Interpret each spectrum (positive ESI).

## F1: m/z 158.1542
m/z: 57.070 Int.: 3 = C4H9+ / m/z: 72.081 Int.: 2 = C4H10N+ loss of C5H10O / m/z: 102.091 Int.: 25 = C5H12NO+ loss of C4H8 / m/z: 113.107 Int.: 2 / m/z: 114.092 Int.: 11 = C6H12NO+ loss of C3H8 / m/z: 158.154 Int.: 100 = C9H20NO+ precursor
What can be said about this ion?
Ion C9H20NO+, likely [M+H]+ of C9H19NO; structure open. Confidence 0.92. RT = 539 s.
Chance of each structure for C9H19NO [M+H]+: 30% N,N-dibutylformamide, CCCCN(C=O)CCCC; 5% N-tert-butyl-2,2-dimethylpropanamide, CC(C)(C)NC(=O)C(C)(C)C; 5% N-butyl-N-(2-methylpropyl)formamide, CCCCN(C=O)CC(C)C; 60% not listed

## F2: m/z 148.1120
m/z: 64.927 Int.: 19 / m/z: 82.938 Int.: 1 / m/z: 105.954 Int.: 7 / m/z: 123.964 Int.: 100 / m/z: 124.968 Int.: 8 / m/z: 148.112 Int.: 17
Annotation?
Not annotated. RT = 709 s

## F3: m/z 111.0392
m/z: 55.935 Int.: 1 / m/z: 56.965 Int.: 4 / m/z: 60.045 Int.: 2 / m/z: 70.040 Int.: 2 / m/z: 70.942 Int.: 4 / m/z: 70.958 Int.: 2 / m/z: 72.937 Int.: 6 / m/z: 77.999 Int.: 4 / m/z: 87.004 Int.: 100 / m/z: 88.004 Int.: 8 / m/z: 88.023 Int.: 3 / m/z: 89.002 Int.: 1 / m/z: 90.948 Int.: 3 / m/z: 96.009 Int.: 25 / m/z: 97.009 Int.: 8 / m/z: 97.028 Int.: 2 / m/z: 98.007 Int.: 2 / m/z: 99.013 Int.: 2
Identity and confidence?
Unknown. RT = 787 s

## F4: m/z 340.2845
m/z: 57.070 Int.: 5 = C4H9+ / m/z: 60.045 Int.: 23 = C2H6NO+ / m/z: 69.070 Int.: 10 = C5H9+ / m/z: 81.070 Int.: 5 = C6H9+ / m/z: 83.086 Int.: 12 = C6H11+ / m/z: 89.100 Int.: 5 / m/z: 89.895 Int.: 5 / m/z: 95.086 Int.: 7 = C7H11+ / m/z: 97.101 Int.: 8 = C7H13+ / m/z: 103.872 Int.: 5 / m/z: 109.101 Int.: 9 = C8H13+ / m/z: 111.116 Int.: 6 = C8H15+ / m/z: 123.116 Int.: 6 = C9H15+ / m/z: 142.159 Int.: 8 = C9H20N+ / m/z: 158.968 Int.: 6 / m/z: 219.914 Int.: 6 / m/z: 263.236 Int.: 8 / m/z: 280.263 Int.: 28 = C18H34NO+ loss of C2H4O2 / m/z: 298.274 Int.: 100 = C18H36NO2+ loss of C2H2O / m/z: 340.285 Int.: 45 = C20H38NO3+ precursor
Which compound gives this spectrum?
Composition C20H38NO3+; not identified further. Confidence 1.00. RT = 481 s

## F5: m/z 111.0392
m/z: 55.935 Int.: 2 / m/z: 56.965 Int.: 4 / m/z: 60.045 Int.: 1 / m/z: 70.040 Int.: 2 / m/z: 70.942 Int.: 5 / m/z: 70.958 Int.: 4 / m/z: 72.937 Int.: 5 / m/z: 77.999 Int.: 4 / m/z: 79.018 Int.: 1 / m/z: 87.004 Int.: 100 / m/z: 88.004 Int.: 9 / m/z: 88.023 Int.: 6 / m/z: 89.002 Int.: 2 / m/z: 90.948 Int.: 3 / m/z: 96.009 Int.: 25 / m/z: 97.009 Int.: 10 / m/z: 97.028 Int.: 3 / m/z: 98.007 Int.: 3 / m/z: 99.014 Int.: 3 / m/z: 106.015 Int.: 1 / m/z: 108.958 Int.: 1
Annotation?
No annotation. RT = 793 s

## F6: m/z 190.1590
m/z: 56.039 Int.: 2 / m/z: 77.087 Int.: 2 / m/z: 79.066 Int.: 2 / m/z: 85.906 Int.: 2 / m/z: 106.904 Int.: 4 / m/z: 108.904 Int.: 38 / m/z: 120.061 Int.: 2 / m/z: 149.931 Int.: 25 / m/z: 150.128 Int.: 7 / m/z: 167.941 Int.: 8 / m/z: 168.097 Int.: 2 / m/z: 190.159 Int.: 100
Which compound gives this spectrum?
Not annotated. RT = 615 s

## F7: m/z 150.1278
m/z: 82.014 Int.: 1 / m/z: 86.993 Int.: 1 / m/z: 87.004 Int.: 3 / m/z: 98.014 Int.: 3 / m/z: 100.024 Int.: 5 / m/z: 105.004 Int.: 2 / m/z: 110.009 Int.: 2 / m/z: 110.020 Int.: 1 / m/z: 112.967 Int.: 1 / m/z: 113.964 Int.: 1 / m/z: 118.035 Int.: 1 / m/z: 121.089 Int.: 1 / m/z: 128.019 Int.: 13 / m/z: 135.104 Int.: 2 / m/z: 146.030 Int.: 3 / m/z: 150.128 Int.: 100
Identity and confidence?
No confident match or formula. RT = 722 s

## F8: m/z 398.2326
m/z: 62.926 Int.: 3 / m/z: 102.115 Int.: 3 / m/z: 143.175 Int.: 3 / m/z: 149.024 Int.: 100 = C8H5O3+ / m/z: 223.242 Int.: 3 / m/z: 240.101 Int.: 6 = C15H14NO2+ / m/z: 268.098 Int.: 4 = C16H14NO3+ / m/z: 275.214 Int.: 3 / m/z: 296.128 Int.: 6 = C18H18NO3+ / m/z: 357.147 Int.: 31 / m/z: 357.340 Int.: 4 / m/z: 398.231 Int.: 42 = C24H32NO4+ precursor
Identity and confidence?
Composition C24H32NO4+; not identified further. Confidence 1.00. RT = 503 s

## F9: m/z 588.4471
m/z: 55.055 Int.: 2 / m/z: 57.070 Int.: 2 / m/z: 71.086 Int.: 7 = C5H11+ / m/z: 83.049 Int.: 1 / m/z: 101.059 Int.: 12 = C5H9O2+ / m/z: 111.044 Int.: 22 = C6H7O2+ / m/z: 125.096 Int.: 1 / m/z: 129.055 Int.: 30 = C6H9O3+ / m/z: 147.065 Int.: 12 = C6H11O4+ / m/z: 183.102 Int.: 2 / m/z: 201.112 Int.: 27 = C10H17O4+ / m/z: 227.127 Int.: 4 = C12H19O4+ / m/z: 313.237 Int.: 100 = C18H33O4+ / m/z: 314.240 Int.: 5
Which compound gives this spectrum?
Ion C32H62NO8+, likely [M+NH4]+ of C32H58O8; structure open. Confidence 0.98. RT = 583 s

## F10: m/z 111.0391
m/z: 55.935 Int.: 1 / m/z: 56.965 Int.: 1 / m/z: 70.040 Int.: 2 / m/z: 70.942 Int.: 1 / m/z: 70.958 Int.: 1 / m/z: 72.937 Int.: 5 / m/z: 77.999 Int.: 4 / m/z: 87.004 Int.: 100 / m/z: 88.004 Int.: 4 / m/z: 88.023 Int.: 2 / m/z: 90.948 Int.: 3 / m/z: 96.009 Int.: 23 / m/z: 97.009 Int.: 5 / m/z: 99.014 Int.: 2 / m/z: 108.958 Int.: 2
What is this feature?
Unknown. RT = 758 s

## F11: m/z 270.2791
m/z: 57.070 Int.: 23 = C4H9+ / m/z: 71.086 Int.: 20 = C5H11+ / m/z: 158.154 Int.: 49 = C9H20NO+ / m/z: 270.279 Int.: 100 = C17H36NO+ precursor
Which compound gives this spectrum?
Ion C17H36NO+, likely [M+H]+ of C17H35NO; structure open. Confidence 0.97. RT = 520 s.
Chance of each structure for C17H35NO [M+H]+: 28% N,N-bis(2-ethylhexyl)formamide, CCCCC(CC)CN(C=O)CC(CC)CCCC; 6% N,N-dioctylformamide, CCCCCCCCN(C=O)CCCCCCCC; 4% N-octylnonanamide, CCCCCCCCNC(=O)CCCCCCCC; 62% not listed

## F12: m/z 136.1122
m/z: 70.942 Int.: 1 / m/z: 76.933 Int.: 4 / m/z: 81.070 Int.: 1 = C6H9+ loss of C3H5N / m/z: 91.054 Int.: 17 = C7H7+ loss of C2H7N / m/z: 92.057 Int.: 1 / m/z: 94.944 Int.: 3 / m/z: 95.086 Int.: 1 = C7H11+ loss of C2H3N / m/z: 109.065 Int.: 1 / m/z: 111.969 Int.: 1 / m/z: 117.960 Int.: 7 / m/z: 118.065 Int.: 2 / m/z: 119.049 Int.: 1 / m/z: 121.089 Int.: 2 = C8H11N+• / m/z: 136.112 Int.: 100 = C9H14N+ precursor
Annotation?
Composition C9H14N+; not identified further. Confidence 0.99. RT = 809 s

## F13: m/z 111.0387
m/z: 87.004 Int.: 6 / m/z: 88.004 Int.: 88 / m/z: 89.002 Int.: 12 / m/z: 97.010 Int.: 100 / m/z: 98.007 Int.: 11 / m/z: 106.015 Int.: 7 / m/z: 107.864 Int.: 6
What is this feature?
No annotation. RT = 723 s

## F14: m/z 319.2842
m/z: 57.070 Int.: 43 = C4H9+ / m/z: 71.085 Int.: 35 = C5H11+ / m/z: 85.101 Int.: 19 = C6H13+ / m/z: 89.060 Int.: 100 / m/z: 128.902 Int.: 4 / m/z: 133.086 Int.: 6 / m/z: 151.096 Int.: 6 = C6H15O4+
Annotation?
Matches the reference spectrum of Triethylene Glycol Monododecyl Ether. Formula C18H38O4, ion [M+H]+, structure C(CCCCC)CCCCCCOCCOCCOCCO. Branching and double-bond position are not determined by this spectrum. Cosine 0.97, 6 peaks. RT = 488 s

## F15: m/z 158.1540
m/z: 57.070 Int.: 4 = C4H9+ / m/z: 102.091 Int.: 31 = C5H12NO+ loss of C4H8 / m/z: 107.956 Int.: 2 / m/z: 158.154 Int.: 100 = C9H20NO+ precursor
Best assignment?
Ion C9H20NO+, likely [M+H]+ of C9H19NO; structure open. Confidence 0.92. RT = 604 s.
Chance of each structure for C9H19NO [M+H]+: 11% N-tert-butyl-2,2-dimethylpropanamide, CC(C)(C)NC(=O)C(C)(C)C; 5% 3-(tert-butylamino)pentan-2-one, CCC(NC(C)(C)C)C(C)=O; 4% 1-(tert-butylamino)pentan-2-one, CCCC(=O)CNC(C)(C)C; 80% not listed

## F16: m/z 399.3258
m/z: 81.070 Int.: 19 = C6H9+ / m/z: 95.086 Int.: 21 = C7H11+ / m/z: 101.060 Int.: 18 = C5H9O2+ / m/z: 107.086 Int.: 15 = C8H11+ / m/z: 109.101 Int.: 20 = C8H13+ / m/z: 121.101 Int.: 16 = C9H13+ / m/z: 135.117 Int.: 29 = C10H15+ / m/z: 147.117 Int.: 22 = C11H15+ / m/z: 149.133 Int.: 22 = C11H17+ / m/z: 161.132 Int.: 28 = C12H17+ / m/z: 195.138 Int.: 17 = C12H19O2+ / m/z: 203.179 Int.: 15 = C15H23+ / m/z: 215.180 Int.: 41 = C16H23+ / m/z: 221.153 Int.: 29 = C14H21O2+ / m/z: 229.195 Int.: 19 = C17H25+ / m/z: 243.211 Int.: 15 = C18H27+ / m/z: 247.169 Int.: 21 = C16H23O2+ / m/z: 275.201 Int.: 16 = C18H27O2+ / m/z: 321.259 Int.: 17 = C24H33+ loss of C3H10O2 / m/z: 339.269 Int.: 21 = C24H35O+ loss of C3H8O / m/z: 357.278 Int.: 100 = C24H37O2+ loss of C3H6 / m/z: 399.325 Int.: 43 = C27H43O2+ precursor
What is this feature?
Ion C27H43O2+, likely [M+H-2H2O]+ of C27H46O4; structure open. Confidence 0.77. RT = 514 s.
Chance of each structure for C27H46O4 [M+H-2H2O]+: 7% CC(C)OC(=O)CCC(C)C1CCC2C3CCC4CC(O)CCC4(C)C3CC(O)C12C (in silico); 7% CCCOC(=O)CCC(C)C1CCC2C3CCC4CC(O)CCC4(C)C3CC(O)C12C; 5% CC(C)OC1CCC2(C)C(C1)CC(O)C1C2CCC2(C)C(C(C)CCC(=O)O)CCC12; 3% CC(C)OC1CC2CC(O)CCC2(C)C2CCC3(C)C(C(C)CCC(=O)O)CCC3C12; 78% not listed

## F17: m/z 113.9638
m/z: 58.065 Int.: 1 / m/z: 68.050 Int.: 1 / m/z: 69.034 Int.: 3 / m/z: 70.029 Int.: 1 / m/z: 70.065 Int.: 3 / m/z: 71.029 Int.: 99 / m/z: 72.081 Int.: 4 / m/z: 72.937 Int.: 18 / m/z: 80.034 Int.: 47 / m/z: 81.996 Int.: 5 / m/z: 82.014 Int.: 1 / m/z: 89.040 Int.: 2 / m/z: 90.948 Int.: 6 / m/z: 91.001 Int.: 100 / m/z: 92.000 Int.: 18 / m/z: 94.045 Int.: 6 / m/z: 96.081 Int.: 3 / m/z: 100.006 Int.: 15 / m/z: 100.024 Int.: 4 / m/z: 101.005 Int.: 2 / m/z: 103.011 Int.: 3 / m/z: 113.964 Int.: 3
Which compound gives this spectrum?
No confident match or formula. RT = 737 s

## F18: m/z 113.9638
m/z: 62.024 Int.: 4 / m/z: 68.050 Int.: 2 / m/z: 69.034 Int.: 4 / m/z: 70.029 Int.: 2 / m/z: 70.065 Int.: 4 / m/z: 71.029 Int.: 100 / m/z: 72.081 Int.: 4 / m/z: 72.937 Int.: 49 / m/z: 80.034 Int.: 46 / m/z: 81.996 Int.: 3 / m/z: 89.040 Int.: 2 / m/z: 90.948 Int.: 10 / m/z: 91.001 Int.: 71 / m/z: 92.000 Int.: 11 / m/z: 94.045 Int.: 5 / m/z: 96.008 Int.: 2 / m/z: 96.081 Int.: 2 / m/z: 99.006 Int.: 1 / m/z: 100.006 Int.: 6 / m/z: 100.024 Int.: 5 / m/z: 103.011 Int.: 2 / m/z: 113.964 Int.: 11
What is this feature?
Not annotated. RT = 743 s

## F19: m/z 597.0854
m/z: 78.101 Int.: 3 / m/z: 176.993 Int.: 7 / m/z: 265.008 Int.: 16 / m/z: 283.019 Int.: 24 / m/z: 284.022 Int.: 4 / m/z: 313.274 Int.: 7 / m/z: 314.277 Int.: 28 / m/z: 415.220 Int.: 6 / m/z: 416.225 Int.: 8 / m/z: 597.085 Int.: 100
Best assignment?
Unknown. RT = 469 s

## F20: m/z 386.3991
m/z: 57.070 Int.: 5 = C4H9+ / m/z: 59.895 Int.: 4 / m/z: 60.045 Int.: 91 = C2H6NO+ / m/z: 67.054 Int.: 5 = C5H7+ / m/z: 71.086 Int.: 4 = C5H11+ / m/z: 81.070 Int.: 7 = C6H9+ / m/z: 95.086 Int.: 8 = C7H11+ / m/z: 109.101 Int.: 6 = C8H13+ / m/z: 324.326 Int.: 9 = C21H42NO+ loss of C3H10O / m/z: 325.330 Int.: 8 / m/z: 338.378 Int.: 8 = C23H48N+ loss of CH4O2 / m/z: 350.380 Int.: 18 / m/z: 368.388 Int.: 100 = C24H50NO+ loss of H2O / m/z: 380.720 Int.: 6
What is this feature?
Ion C24H52NO2+, likely [M+H]+ of C24H51NO2; structure open. Confidence 0.99. RT = 478 s

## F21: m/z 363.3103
m/z: 57.070 Int.: 29 = C4H9+ / m/z: 69.070 Int.: 1 = C5H9+ / m/z: 71.086 Int.: 29 = C5H11+ / m/z: 73.065 Int.: 5 = C4H9O+ / m/z: 85.101 Int.: 20 = C6H13+ / m/z: 89.060 Int.: 100 / m/z: 97.101 Int.: 1 = C7H13+ / m/z: 107.070 Int.: 5 = C4H11O3+ / m/z: 130.086 Int.: 3 / m/z: 133.086 Int.: 28 / m/z: 151.097 Int.: 4 = C6H15O4+ / m/z: 177.112 Int.: 4 / m/z: 195.123 Int.: 3 = C8H19O5+
Annotation?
[M+H]+ of 3,6,9,12-Tetraoxatetracosan-1-ol (C20H42O5); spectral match. CCCCCCCCCCCCOCCOCCOCCOCCO Chain isomers are possible. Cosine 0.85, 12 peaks. RT = 487 s

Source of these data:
Organism listed for the study: Mammalia
Acquired on: Q Exactive
Sample metadata: material: in vitro digested food; extract: 50% methanol; method: LC-MS/MS, Q Exactive, DDA
Study: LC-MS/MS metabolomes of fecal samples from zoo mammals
